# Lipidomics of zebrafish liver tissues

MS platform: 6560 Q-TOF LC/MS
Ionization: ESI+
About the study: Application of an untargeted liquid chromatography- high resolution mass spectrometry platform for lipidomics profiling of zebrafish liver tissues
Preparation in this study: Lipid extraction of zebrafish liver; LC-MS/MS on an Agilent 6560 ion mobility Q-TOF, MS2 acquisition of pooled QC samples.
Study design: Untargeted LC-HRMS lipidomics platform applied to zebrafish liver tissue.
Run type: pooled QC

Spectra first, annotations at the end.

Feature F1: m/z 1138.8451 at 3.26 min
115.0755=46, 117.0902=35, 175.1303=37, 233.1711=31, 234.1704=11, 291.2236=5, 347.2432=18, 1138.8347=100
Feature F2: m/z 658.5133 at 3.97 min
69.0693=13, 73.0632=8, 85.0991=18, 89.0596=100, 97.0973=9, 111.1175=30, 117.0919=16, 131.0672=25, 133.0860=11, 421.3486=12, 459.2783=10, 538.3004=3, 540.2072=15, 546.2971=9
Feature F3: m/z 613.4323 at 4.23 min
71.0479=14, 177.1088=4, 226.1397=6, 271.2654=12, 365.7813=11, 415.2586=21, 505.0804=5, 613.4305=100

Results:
F1 (1138.8451): Ion formula C57H120NO20+; adduct and structure open. Confidence 0.95.
Fragment ions: 1138.8347 precursor; 347.2432 C18H35O6+; 234.1704 C11H24NO4+; 117.0902 C6H13O2+; 115.0755 C6H11O2+
F2 (658.5133): C33H72NO11+; most likely C33H68O11 as [M+NH4]+. No structure assigned. Confidence 0.93.
Fragment ions: 459.2783 C20H43O11+; 133.0860 C6H13O3+; 117.0919 C6H13O2+; 111.1175 C8H15+; 89.0596 C4H9O2+; 69.0693 C5H9+
Candidates for C33H68O11 [M+NH4]+, with the chance of each: C13-Alcohol-10-ethoxylate, CCCCCCCCCCCCCOCCOCCOCCOCCOCCOCCOCCOCCOCCOCCO: 0.46; CCCCCCCOCCOCCOCCOCCOCCOCCOCCOCCOCCOCCOCCCCCC: 0.04; CC(C)CCCCCCCCCCOCCOCCOCCOCCOCCOCCOCCOCCOCCOCCO: 0.04; CCCCCCCCCCCCOCCOCCCOCCOCCOCCOCCOCCOCCOCCOCCO: 0.04; CCCCCCCCOCCOCCOCCOCCOCCOCCOCCOCCOCCOCCOCCCCC: 0.04; none of these: 0.38
F3 (613.4323): Unassigned.
